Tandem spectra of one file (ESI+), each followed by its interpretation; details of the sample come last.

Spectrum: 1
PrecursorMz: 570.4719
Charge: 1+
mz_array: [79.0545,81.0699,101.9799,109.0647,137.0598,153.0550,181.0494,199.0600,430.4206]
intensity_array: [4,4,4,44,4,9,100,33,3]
C33H64NO6+; most likely C33H60O6 as [M+NH4]+. No structure assigned. RT = 662 s.
Peak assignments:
- 199.0600 C9H11O5+
- 181.0494 C9H9O4+
- 153.0550 C8H9O3+
- 137.0598 C8H9O2+
- 109.0647 C7H9O+
Structure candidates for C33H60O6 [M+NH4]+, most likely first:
- 0.19 tris(2-ethylhexyl) cyclohexane-1,2,4-tricarboxylate, CCCCC(CC)COC(=O)C1CCC(C(=O)OCC(CC)CCCC)C(C(=O)OCC(CC)CCCC)C1
- 0.05 tris(2-ethylhexyl) cyclohexane-1,2,3-tricarboxylate, CCCCC(CC)COC(=O)C1CCCC(C(=O)OCC(CC)CCCC)C1C(=O)OCC(CC)CCCC
- 0.05 tris(2-ethylhexyl) cyclohexane-1,3,5-tricarboxylate, CCCCC(CC)COC(=O)C1CC(C(=O)OCC(CC)CCCC)CC(C(=O)OCC(CC)CCCC)C1
- 0.04 tris(6-methylheptyl) cyclohexane-1,2,4-tricarboxylate, CC(C)CCCCCOC(=O)C1CCC(C(=O)OCCCCCC(C)C)C(C(=O)OCCCCCC(C)C)C1
- 0.04 trioctyl cyclohexane-1,2,4-tricarboxylate, CCCCCCCCOC(=O)C1CCC(C(=O)OCCCCCCCC)C(C(=O)OCCCCCCCC)C1
- 0.63 other

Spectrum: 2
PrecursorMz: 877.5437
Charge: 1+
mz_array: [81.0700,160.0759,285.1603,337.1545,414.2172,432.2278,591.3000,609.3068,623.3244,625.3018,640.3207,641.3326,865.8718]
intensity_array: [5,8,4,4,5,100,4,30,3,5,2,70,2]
No annotation. RT = 606 s

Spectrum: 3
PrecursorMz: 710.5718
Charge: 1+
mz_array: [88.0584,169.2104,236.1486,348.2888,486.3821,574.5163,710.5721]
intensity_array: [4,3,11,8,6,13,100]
Unassigned. RT = 759 s

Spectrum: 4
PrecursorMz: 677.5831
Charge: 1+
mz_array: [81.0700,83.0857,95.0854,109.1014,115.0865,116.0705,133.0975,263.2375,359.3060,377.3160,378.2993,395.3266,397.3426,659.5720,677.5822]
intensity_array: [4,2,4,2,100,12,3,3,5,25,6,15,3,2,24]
C41H77N2O5+; most likely C41H76N2O5 as [M+H]+. No structure assigned. Likely class: Carboxylic acids and derivatives. RT = 636 s.
Peak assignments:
- 677.5822 precursor
- 395.3266 C23H43N2O3+
- 378.2993 C23H40NO3+
- 377.3160 C23H41N2O2+
- 359.3060 C23H39N2O+
- 116.0705 C5H10NO2+
- 115.0865 C5H11N2O+
- 95.0854 C7H11+
Structure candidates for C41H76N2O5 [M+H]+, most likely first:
- 0.06 CCCCCCCCC=CCCCCCCCC(=O)OC(C=CCCCCCCCC)CCCCCCC(=O)NC(CCCN)C(=O)O
- 0.05 CCCCCCCCC=CCCCCCCCC(=O)OC(CCCCCC=CCCCCCCCC)CC(=O)NC(CCCN)C(=O)O (in silico)
- 0.89 other

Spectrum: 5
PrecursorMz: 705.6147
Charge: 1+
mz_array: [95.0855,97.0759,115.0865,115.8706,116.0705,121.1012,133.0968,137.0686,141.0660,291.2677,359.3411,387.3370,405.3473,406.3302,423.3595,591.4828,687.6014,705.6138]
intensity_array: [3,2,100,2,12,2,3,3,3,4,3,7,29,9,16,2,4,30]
C43H81N2O5+; most likely C43H80N2O5 as [M+H]+. No structure assigned. Likely class: Carboxylic acids and derivatives. RT = 824 s.
Peak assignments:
- 705.6138 precursor
- 423.3595 C25H47N2O3+
- 406.3302 C25H44NO3+
- 405.3473 C25H45N2O2+
- 387.3370 C25H43N2O+
- 116.0705 C5H10NO2+
- 115.0865 C5H11N2O+
Structure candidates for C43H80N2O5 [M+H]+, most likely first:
- 0.19 CCCCCCCCC=CCCCCCCCC(=O)OC(CCCCCCCC=CCCCCCCCC)CC(=O)NC(CCCN)C(=O)O (in silico)
- 0.06 CCCCCCCCC=CCCCCCCCC(=O)OC(C=CCCCCCCCC)CCCCCCCCC(=O)NC(CCCN)C(=O)O
- 0.75 other

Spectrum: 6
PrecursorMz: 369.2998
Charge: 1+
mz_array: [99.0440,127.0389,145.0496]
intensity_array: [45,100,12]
C22H41O4+; most likely C22H40O4 as [M+H]+. No structure assigned. Likely class: Fatty Acyls. RT = 548 s.
Peak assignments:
- 145.0496 C6H9O4+
- 127.0389 C6H7O3+
- 99.0440 C5H7O2+

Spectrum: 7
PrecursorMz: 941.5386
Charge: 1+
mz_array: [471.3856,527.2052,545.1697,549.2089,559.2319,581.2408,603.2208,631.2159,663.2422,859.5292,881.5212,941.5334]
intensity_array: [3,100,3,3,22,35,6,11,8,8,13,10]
Unknown. RT = 726 s

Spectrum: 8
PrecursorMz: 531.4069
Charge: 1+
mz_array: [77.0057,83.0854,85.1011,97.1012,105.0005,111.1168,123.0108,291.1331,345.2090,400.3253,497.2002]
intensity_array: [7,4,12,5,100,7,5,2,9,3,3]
C30H59O5S+; most likely C30H58O5S as [M+H]+. No structure assigned. Likely class: Carboxylic acids and derivatives. RT = 631 s.
Peak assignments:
- 345.2090 C18H33O4S+
- 123.0108 C3H7O3S+
- 111.1168 C8H15+
- 105.0005 C3H5O2S+
- 97.1012 C7H13+
- 85.1011 C6H13+
- 77.0057 C2H5OS+
Structure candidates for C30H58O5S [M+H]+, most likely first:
- 0.44 Didodecyl 3,3'-sulphinylbispropionate, CCCCCCCCCCCCOC(=O)CC[S+]([O-])CCC(=O)OCCCCCCCCCCCC
- 0.04 CCCCCCCCCCCCOC(=O)CCSCCC(=O)OCCCCCCC(O)CCCCC
- 0.03 CCCCCCCCCCCCOC(=O)CCSCC(O)C(=O)OCCCCCCCCCCCC
- 0.03 CCCCCCCCCCCCOC(=O)CCSCCC(=O)OCCCCCCCCCCCCO (in silico)
- 0.46 other

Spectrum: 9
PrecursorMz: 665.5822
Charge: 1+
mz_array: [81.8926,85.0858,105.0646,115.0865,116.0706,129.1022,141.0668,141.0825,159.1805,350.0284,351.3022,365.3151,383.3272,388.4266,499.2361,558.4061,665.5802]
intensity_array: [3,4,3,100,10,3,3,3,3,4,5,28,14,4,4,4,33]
C40H77N2O5+; most likely C40H76N2O5 as [M+H]+. No structure assigned. Likely class: Carboxylic acids and derivatives. RT = 824 s.
Peak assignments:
- 665.5802 precursor
- 383.3272 C22H43N2O3+
- 365.3151 C22H41N2O2+
- 351.3022 C21H39N2O2+
- 116.0706 C5H10NO2+
- 115.0865 C5H11N2O+
Structure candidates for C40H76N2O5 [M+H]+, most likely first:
- 0.18 CCCCCCCCC=CCCCCCCCC(=O)OC(CCCCCCCCCCCCCC)CC(=O)NC(CCCN)C(=O)O (in silico)
- 0.09 CCCCCCCCC=CCCCCCCCC(=O)OC(CCCCCCCC)CCCCCCCC(=O)NC(CCCN)C(=O)O
- 0.73 other

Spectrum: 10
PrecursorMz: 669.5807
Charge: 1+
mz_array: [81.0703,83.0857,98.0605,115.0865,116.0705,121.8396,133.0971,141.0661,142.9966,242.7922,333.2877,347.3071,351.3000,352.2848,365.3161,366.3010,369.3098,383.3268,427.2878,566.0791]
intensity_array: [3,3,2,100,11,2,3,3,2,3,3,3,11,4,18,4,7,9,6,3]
C39H77N2O6+; most likely C39H76N2O6 as [M+H]+. No structure assigned. Likely class: Carboxylic acids and derivatives. RT = 621 s.
Peak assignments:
- 383.3268 C22H43N2O3+
- 369.3098 C21H41N2O3+
- 366.3010 C22H40NO3+
- 365.3161 C22H41N2O2+
- 352.2848 C21H38NO3+
- 351.3000 C21H39N2O2+
- 116.0705 C5H10NO2+
- 115.0865 C5H11N2O+
Structure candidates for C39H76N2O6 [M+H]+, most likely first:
- 0.06 CCCCCCCCCCCCCCCC(CC(=O)NC(CCCN)C(=O)O)OC(=O)CC(O)CCCCCCCCCCCCC (in silico)
- 0.04 CC(C)CCCCCCCCCCCC(O)CC(=O)OC(CCCCCCCCCCCC(C)C)CC(=O)NC(CCCN)C(=O)O (in silico)
- 0.90 other

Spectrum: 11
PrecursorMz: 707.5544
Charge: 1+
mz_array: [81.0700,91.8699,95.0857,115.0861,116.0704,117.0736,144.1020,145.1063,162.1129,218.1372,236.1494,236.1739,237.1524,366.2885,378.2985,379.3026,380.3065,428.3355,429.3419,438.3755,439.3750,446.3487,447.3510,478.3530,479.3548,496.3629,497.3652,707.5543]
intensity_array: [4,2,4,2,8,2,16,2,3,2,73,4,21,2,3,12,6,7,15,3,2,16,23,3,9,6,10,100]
Ion formula C39H76N2NaO7+; adduct and structure open. This ion alone may not settle the call. RT = 623 s.
Peak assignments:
- 707.5543 precursor
- 446.3487 C24H48NO6+
- 236.1494 C10H22NO5+
- 162.1129 C7H16NO3+
- 144.1020 C7H14NO2+
- 116.0704 C5H10NO2+
- 95.0857 C7H11+
- 81.0700 C6H9+

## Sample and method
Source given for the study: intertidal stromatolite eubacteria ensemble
Instrument: Q Exactive
Study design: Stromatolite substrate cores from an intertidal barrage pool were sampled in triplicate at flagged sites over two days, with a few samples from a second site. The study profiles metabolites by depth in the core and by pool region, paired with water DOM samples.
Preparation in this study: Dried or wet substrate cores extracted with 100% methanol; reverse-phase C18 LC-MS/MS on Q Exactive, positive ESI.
Sample metadata: core depth: middle; material: stromatolite substrate core; method: C18 reverse phase, positive ESI, Q Exactive; extract: methanol (100%); setting: Lower of pool; time: day 1
Data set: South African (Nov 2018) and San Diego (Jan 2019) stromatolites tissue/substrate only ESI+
